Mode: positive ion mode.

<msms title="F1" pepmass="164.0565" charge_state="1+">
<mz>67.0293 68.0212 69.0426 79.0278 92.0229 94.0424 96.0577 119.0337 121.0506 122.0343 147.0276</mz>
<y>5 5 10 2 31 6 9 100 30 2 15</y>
<assignment>"" "" "" "" "C4H2N3+ (loss of C2H4N2O)" "" "" "C5H3N4+ (loss of CH3NO)" "" "" ""</assignment>
</msms>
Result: [M+H]+ of C6H5N5O. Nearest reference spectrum Pterin, N=c1nc(O)c2nccnc2[nH]1; the fit is partial, so an isomer is as likely. Compound class: Pteridines and derivatives. Elutes at 184 s.

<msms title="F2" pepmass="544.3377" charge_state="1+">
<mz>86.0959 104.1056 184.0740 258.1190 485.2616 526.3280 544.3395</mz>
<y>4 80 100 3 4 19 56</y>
<assignment>"C5H12N+" "C5H14NO+" "" "" "C23H43NaO7P+ (loss of C3H9N)" "C26H50NNaO6P+ (loss of H2O)" "C26H52NNaO7P+ precursor"</assignment>
</msms>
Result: Composition C26H52NNaO7P+; not identified further. Class: Glycerophospholipids. Another ion of the same compound would help confirm this. Elutes at 185 s.

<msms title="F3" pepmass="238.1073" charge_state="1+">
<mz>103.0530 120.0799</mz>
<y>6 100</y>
<assignment>"C8H7+" "C8H10N+ phenylalanine immonium"</assignment>
</msms>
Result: Putatively N-lactoyl-phenylalanine (C12H15NO4, [M+H]+): CC(O)C(=O)NC(Cc1ccccc1)C(=O)O. Compound class: Organic acids and derivatives / Carboxylic acids and derivatives. Elutes at 193 s.

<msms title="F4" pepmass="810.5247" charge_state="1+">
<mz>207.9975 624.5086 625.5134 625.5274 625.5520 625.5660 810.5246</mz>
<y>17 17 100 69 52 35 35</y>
<assignment>"" "" "" "C38H74O4P+" "C42H73O3+" "" "C44H77NO10P+ precursor"</assignment>
</msms>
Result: PS 38:5, C44H76NO10P, [M+H]+; phosphatidylserine by its class-specific fragments. Elutes at 195 s.

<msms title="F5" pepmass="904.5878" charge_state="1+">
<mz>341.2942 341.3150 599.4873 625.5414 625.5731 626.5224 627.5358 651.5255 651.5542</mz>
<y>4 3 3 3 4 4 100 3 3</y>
<assignment>"" "" "" "" "" "" "C41H71O4+" "" ""</assignment>
</msms>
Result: PI 38:4, C47H83O13P, [M+NH4]+; phosphatidylinositol by its class-specific fragments. Elutes at 196 s.

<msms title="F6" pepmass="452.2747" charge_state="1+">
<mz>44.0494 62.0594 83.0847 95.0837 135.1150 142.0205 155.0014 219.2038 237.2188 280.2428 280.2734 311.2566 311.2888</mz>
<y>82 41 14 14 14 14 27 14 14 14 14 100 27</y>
<assignment>"C2H6N+" "C2H8NO+" "C6H11+" "" "" "" "" "" "C16H29O+" "" "" "C19H35O3+" ""</assignment>
</msms>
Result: LPE 16:1, C21H42NO7P, [M+H]+; lysophosphatidylethanolamine by its class-specific fragments. Elutes at 197 s.

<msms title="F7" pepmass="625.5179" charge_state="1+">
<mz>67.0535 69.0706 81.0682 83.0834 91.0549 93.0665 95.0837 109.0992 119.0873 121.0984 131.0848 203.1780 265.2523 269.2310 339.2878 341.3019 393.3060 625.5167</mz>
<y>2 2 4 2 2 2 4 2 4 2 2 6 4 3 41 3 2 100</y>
<assignment>"C5H7+" "C5H9+" "" "" "C7H7+" "" "" "" "" "" "C10H11+" "" "C18H33O+" "" "" "C21H41O3+" "" "C39H70NaO4+ precursor"</assignment>
</msms>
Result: Composition C39H70NaO4+; not identified further. Another ion of the same compound would help confirm this. Elutes at 197 s.

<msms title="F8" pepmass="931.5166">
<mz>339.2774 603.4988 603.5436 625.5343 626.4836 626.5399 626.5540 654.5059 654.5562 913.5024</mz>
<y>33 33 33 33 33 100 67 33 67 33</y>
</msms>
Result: Not annotated. Elutes at 198 s.

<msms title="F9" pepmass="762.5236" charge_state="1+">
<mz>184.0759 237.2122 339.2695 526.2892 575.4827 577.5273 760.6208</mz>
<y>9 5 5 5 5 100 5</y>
<assignment>"C12H10NO+" "" "C24H35O+" "" "" "C34H74O4P+" ""</assignment>
</msms>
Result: Composition C40H77NO10P+; not identified further. Class: Glycerophospholipids. Elutes at 198 s.

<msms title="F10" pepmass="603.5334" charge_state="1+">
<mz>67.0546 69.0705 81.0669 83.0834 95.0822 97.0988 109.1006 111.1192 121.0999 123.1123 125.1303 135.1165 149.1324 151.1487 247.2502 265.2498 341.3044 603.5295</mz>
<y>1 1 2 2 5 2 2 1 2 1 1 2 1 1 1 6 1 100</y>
<assignment>"C5H7+" "C5H9+" "" "" "" "" "C8H13+" "" "C9H13+" "" "" "C10H15+" "C11H17+" "C11H19+" "" "C18H33O+" "C21H41O3+" "C39H71O4+ precursor"</assignment>
</msms>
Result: C39H71O4+; most likely C39H72O5 as [M+H-H2O]+. No structure assigned. Class: Glycerolipids. Elutes at 200 s.

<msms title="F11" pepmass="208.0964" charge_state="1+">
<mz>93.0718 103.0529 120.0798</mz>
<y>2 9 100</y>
<assignment>"" "C8H7+" "C8H10N+ phenylalanine immonium"</assignment>
</msms>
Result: Putatively N-acetylphenylalanine (C11H13NO3, [M+H]+): O=C(C)NC(Cc1ccccc1)C(=O)O. Belongs to Organic acids and derivatives / Carboxylic acids and derivatives. Elutes at 201 s.

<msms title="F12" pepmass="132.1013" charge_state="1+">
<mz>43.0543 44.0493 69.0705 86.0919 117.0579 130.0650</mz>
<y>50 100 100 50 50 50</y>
<assignment>"C3H7+ (loss of C3H7NO2)" "C2H6N+ (loss of C4H8O2)" "C5H9+ (loss of CH5NO2)" "" "" ""</assignment>
</msms>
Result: Composition C6H14NO2+; not identified further. Class: Carboxylic acids and derivatives. May be an in-source fragment. Elutes at 202 s.

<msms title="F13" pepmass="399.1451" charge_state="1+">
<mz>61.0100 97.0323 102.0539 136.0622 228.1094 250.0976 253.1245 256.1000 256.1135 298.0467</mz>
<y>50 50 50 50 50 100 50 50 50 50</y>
<assignment>"C2H5S+" "" "C4H8NO2+" "C5H6N5+" "C8H14N5O3+" "" "" "C12H18NO3S+" "" "C11H12N3O5S+"</assignment>
</msms>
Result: Composition C15H23N6O5S+; not identified further. Class: 5'-deoxyribonucleosides. Elutes at 202 s.

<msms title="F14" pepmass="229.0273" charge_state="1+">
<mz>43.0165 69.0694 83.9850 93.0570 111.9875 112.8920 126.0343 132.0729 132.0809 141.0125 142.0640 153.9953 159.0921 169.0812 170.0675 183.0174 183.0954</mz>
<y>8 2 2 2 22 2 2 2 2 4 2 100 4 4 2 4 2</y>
<assignment>"C2H3O+" "" "" "" "" "" "" "" "" "C5H5N2OS+ (loss of C3H4O3)" "" "C6H4NO2S+ (loss of C2H5NO2)" "" "" "" "" ""</assignment>
</msms>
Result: C8H9N2O4S+; most likely C8H8N2O4S as [M+H]+. No structure assigned. Class: Carboxylic acids and derivatives. Elutes at 204 s.

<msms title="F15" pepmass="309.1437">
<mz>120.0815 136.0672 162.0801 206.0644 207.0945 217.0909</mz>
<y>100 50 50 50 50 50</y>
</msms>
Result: Unassigned. Elutes at 206 s.

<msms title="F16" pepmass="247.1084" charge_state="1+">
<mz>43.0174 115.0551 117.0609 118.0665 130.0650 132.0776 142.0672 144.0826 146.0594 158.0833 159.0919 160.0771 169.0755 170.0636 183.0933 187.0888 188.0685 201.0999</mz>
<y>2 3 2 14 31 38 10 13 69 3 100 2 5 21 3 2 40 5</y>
<assignment>"" "" "" "" "C9H8N+ indolylmethyl (quinolinium)" "" "" "" "C9H8NO+" "" "C10H11N2+ tryptophan immonium" "" "C11H9N2+ (loss of C2H6O3)" "" "" "" "C11H10NO2+ (piece *C(Cc1c[nH]c2ccccc12)C(=O)O)" "C12H13N2O+ (loss of CH2O2)"</assignment>
</msms>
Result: Putatively N-Acetyltryptophan (C13H14N2O3, [M+H]+): CC(=O)NC(Cc1c[nH]c2ccccc12)C(=O)O. Compound class: Organic acids and derivatives / Carboxylic acids and derivatives. Elutes at 210 s.

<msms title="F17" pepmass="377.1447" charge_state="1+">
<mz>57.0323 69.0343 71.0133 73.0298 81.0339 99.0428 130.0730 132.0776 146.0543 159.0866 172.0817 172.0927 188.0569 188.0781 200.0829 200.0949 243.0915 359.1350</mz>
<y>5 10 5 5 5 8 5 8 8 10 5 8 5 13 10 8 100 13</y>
<assignment>"C3H5O+" "C4H5O+" "C3H3O2+" "" "C5H5O+" "C5H7O2+" "" "" "" "" "" "" "" "" "" "" "" "C17H19N4O5+ (loss of H2O)"</assignment>
</msms>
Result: Tentative: Riboflavin (C17H20N4O6, [M+H]+), Cc1cc2nc3c(=O)[nH]c(=O)nc-3n(CC(O)C(O)C(O)CO)c2cc1C, or a close isomer. Belongs to Pteridines and derivatives. Elutes at 210 s.

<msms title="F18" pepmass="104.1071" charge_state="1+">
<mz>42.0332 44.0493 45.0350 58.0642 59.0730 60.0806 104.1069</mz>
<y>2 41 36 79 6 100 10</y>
<assignment>"C2H4N+ (loss of C3H10O)" "C2H6N+ (loss of C3H8O)" "" "C3H8N+ dimethyliminium" "" "C3H10N+ protonated trimethylamine" "C5H14NO+ precursor"</assignment>
</msms>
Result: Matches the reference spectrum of Choline. Formula C5H14NO, ion [M]+, structure C[N+](C)(C)CCO. Class: Organic nitrogen compounds > Organonitrogen compounds. Elutes at 210 s.

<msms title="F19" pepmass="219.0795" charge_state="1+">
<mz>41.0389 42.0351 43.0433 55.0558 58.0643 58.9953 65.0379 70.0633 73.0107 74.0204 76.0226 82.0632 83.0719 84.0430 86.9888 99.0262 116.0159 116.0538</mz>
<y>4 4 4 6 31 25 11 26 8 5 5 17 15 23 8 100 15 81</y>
<assignment>"C3H5+" "C2H4N+" "" "" "C3H8N+" "C2H3S+" "C5H5+" "" "C3H5S+" "" "C2H6NS+" "" "" "C4H6NO+" "C3H3OS+" "C5H7S+" "C4H6NOS+" "C5H10NS+"</assignment>
</msms>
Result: C8H15N2O3S+; most likely C8H14N2O3S as [M+H]+. No structure assigned. Class: Carboxylic acids and derivatives. Elutes at 213 s.
Possible structures for C8H14N2O3S [M+H]+ (probability): CC1(C)NC(C(=O)NCC(=O)O)CS1 (in silico) (11%); CCC1NC(C(=O)NCC(=O)O)CS1 (in silico) (6%); C=CCSCC(N)C(=O)NCC(=O)O (in silico) (3%); something else (80%)

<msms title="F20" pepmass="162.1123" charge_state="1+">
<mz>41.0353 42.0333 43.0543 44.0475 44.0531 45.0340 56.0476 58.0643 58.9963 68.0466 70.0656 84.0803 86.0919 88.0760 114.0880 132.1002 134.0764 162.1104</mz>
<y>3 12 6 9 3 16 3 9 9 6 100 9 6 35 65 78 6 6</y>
<assignment>"" "C2H4N+" "C3H7+" "" "" "C2H5O+" "" "C3H8N+" "" "" "C4H8N+ (loss of C3H8O3)" "C5H10N+ (loss of C2H6O3)" "" "C4H10NO+ (loss of C3H6O2)" "" "C6H14NO2+ (loss of CH2O)" "" "C7H16NO3+ precursor"</assignment>
</msms>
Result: Composition C7H16NO3+; not identified further. Elutes at 213 s.

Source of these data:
Species: Homo sapiens
MS platform: ABI Sciex 6600 TripleTOF
Study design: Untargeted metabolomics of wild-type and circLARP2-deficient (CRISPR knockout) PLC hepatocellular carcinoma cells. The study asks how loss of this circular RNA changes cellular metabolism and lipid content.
Material: Cultured cells
Strain: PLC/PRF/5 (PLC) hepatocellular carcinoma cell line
Genotype: wild type
This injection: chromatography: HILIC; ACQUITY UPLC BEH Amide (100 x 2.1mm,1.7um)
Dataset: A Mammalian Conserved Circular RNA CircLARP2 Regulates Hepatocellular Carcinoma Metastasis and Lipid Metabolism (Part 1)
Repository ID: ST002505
